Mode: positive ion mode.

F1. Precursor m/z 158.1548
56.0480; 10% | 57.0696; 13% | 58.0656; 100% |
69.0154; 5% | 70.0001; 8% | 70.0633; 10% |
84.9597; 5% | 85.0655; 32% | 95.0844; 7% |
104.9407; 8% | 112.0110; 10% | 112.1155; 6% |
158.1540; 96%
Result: Ion C9H20NO+, likely [M+H]+ of C9H19NO; structure open. Confidence 0.98. Retention 2.3 min.
Candidates for C9H19NO [M+H]+, with the chance of each: 2,2,6,6-Tetramethyl-4-piperidinol, CC1(C)CC(O)CC(C)(C)N1: 0.39; none of these: 0.61
Assigned peaks: 158.1540: C9H20NO+ precursor; 85.0655: C5H9O+ (loss of C4H11N); 58.0656: C3H8N+ (loss of C6H12O); 57.0696: C4H9+ (loss of C5H11NO)

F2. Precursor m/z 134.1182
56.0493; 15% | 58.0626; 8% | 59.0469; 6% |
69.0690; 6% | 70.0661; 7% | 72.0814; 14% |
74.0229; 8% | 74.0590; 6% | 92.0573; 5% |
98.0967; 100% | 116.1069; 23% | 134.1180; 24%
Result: Formula C6H15NO2, ion [M+H]+. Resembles Diisopropanolamine (C(C)(O)CNCC(C)O) but not peak for peak; possibly an isomer. Retention 1.5 min.
Assigned peaks: 134.1180: C6H16NO2+ precursor; 116.1069: C6H14NO+ (loss of H2O); 98.0967: C6H12N+ (loss of 2 H2O); 70.0661: C4H8N+ (loss of C2H8O2); 56.0493: C3H6N+ (loss of C3H10O2)

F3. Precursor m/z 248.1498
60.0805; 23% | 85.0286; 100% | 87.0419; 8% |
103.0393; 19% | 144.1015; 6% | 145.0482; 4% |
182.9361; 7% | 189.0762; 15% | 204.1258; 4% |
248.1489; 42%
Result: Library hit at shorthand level: CAR 4:0;O | C11H21NO5 | [M+H]+. Retention 2.3 min.
Assigned peaks: 248.1489: C11H22NO5+ precursor; 189.0762: C8H13O5+ (loss of C3H9N); 144.1015: C7H14NO2+ (loss of C4H8O3); 103.0393: C4H7O3+ (loss of C7H15NO2); 85.0286: C4H5O2+ (loss of C7H17NO3); 60.0805: C3H10N+ (loss of C8H12O5)

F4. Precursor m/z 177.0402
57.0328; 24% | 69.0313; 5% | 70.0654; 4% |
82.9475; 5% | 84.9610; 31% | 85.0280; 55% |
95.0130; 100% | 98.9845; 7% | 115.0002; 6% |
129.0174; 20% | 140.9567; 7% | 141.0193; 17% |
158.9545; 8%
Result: Ion C6H9O6+, likely [M+H]+ of C6H8O6; structure open. Confidence 1.00. Retention 1.7 min.
Assigned peaks: 141.0193: C6H5O4+ (loss of 2 H2O); 129.0174: C5H5O4+ (loss of CH4O2); 95.0130: C5H3O2+ (loss of CH6O4); 85.0280: C4H5O2+ (loss of C2H4O4); 57.0328: C3H5O+ (loss of C3H4O5)

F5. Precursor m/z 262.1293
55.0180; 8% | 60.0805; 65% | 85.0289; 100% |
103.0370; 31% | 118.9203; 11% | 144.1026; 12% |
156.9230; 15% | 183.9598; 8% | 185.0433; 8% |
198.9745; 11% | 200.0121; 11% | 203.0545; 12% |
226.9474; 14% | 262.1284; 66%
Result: acylcarnitine; CAR 4:1;O2; C11H19NO6; [M+H]+. Retention 2.4 min.
Assigned peaks: 262.1284: C11H20NO6+ precursor; 203.0545: C8H11O6+ (loss of C3H9N); 185.0433: C8H9O5+ (loss of C3H11NO); 144.1026: C7H14NO2+ (loss of C4H6O4); 85.0289: C4H5O2+ (loss of C7H15NO4); 60.0805: C3H10N+; 55.0180: C3H3O+

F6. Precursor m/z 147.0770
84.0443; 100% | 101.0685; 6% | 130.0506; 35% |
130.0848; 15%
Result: C5H10N2O3, seen as [M+H]+; assigned to Glutamine, NC(=O)CCC(N)C(=O)O. Confidence 0.91. Retention 1.3 min.
Candidates for C5H10N2O3 [M+H]+, with the chance of each: Glutamine, NC(=O)CCC(N)C(=O)O: 0.91; none of these: 0.09
Assigned peaks: 130.0506: C5H8NO3+ (loss of NH3); 84.0443: C4H6NO+ (loss of CH5NO2)

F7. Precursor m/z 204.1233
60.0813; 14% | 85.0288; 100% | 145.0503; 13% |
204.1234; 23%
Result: Composition C9H18NO4+; not identified further. Confidence 1.00. Retention 1.8 min.
Assigned peaks: 204.1234: C9H18NO4+ precursor; 145.0503: C6H9O4+ (loss of C3H9N); 85.0288: C4H5O2+ (loss of C5H13NO2); 60.0813: C3H10N+ (loss of C6H8O4)

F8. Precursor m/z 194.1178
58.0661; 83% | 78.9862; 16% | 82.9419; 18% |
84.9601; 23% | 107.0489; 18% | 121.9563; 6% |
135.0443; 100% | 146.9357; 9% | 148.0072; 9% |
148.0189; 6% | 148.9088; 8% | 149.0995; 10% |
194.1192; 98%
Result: Composition C11H16NO2+; not identified further. Confidence 1.00. Retention 2.6 min.
Candidates for C11H16NO2 [M]+, with the chance of each: (4-carboxyphenyl)methyl-trimethylazanium, C[N+](C)(C)Cc1ccc(C(=O)O)cc1: 0.52; (3-carboxyphenyl)methyl-trimethylazanium, C[N+](C)(C)Cc1cccc(C(=O)O)c1: 0.05; none of these: 0.43
Assigned peaks: 194.1192: C11H16NO2+ precursor; 135.0443: C8H7O2+ (loss of C3H9N); 107.0489: C7H7O+ (loss of C4H9NO); 58.0661: C3H8N+ (loss of C8H8O2)

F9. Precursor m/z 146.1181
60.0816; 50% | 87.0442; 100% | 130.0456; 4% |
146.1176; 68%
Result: Composition C7H16NO2+; not identified further. Confidence 1.00. Retention 1.4 min.
Candidates for C7H16NO2 [M]+, with the chance of each: Deoxycarnitine, C[N+](C)(C)CCCC(=O)O: 0.41; Acetylcholine, CC(=O)OCC[N+](C)(C)C: 0.32; none of these: 0.27
Assigned peaks: 146.1176: C7H16NO2+ precursor; 87.0442: C4H7O2+ (loss of C3H9N); 60.0816: C3H10N+ (loss of C4H6O2)

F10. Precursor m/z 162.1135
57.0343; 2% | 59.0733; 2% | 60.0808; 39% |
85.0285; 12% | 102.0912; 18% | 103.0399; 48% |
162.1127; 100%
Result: Composition C7H16NO3+; not identified further. Confidence 1.00. Retention 1.3 min.
Assigned peaks: 162.1127: C7H16NO3+ precursor; 103.0399: C4H7O3+ (loss of C3H9N); 102.0912: C5H12NO+ (loss of C2H4O2); 85.0285: C4H5O2+ (loss of C3H11NO); 60.0808: C3H10N+ (loss of C4H6O3); 57.0343: C3H5O+ (loss of C4H11NO2)

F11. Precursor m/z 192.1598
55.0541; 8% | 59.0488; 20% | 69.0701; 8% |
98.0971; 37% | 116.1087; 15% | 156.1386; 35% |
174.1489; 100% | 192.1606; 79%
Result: Putatively Triisopropanolamine (C9H21NO3, [M+H]+): OC(C)CN(CC(C)O)CC(C)O No standard was run, so an isomer is possible. Retention 1.7 min.
Assigned peaks: 192.1606: C9H22NO3+ precursor; 174.1489: C9H20NO2+ (loss of H2O); 156.1386: C9H18NO+ (loss of 2 H2O); 98.0971: C6H12N+ (loss of C3H10O3); 59.0488: C3H7O+ (loss of C6H15NO2)

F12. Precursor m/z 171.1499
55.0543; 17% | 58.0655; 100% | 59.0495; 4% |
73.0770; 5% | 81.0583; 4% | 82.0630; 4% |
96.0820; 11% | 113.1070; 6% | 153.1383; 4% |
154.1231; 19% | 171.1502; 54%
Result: Ion C9H19N2O+, likely [M+H]+ of C9H18N2O; structure open. Confidence 0.97. Retention 2.4 min.
Candidates for C9H18N2O [M+H]+, with the chance of each: CC1(C)CC(=NO)CC(C)(C)N1: 0.38; none of these: 0.62
Assigned peaks: 171.1502: C9H19N2O+ precursor; 154.1231: C9H16NO+ (loss of NH3); 153.1383: C9H17N2+ (loss of H2O); 113.1070: C6H13N2+ (loss of C3H6O); 96.0820: C6H10N+ (loss of C3H9NO); 73.0770: C3H9N2+ (loss of C6H10O); 59.0495: C3H7O+ (loss of C6H12N2); 58.0655: C3H8N+ (loss of C6H11NO); 55.0543: C4H7+ (loss of C5H12N2O)

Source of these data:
Species: Mus musculus
MS platform: 6545 Q-TOF LC/MS
Health: healthy
Latitude and longitude as deposited: 40.00 N, 83.02 W
Material: bronchoalveolar lavage fluid
Extract: chloroform-methanol-water (1:3:1)
Treatment: untreated control
Dataset: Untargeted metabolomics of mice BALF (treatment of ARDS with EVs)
Keywords: BALF, Mouse, ARDS, Lung inflammation, Extracellular vesicles
Accession: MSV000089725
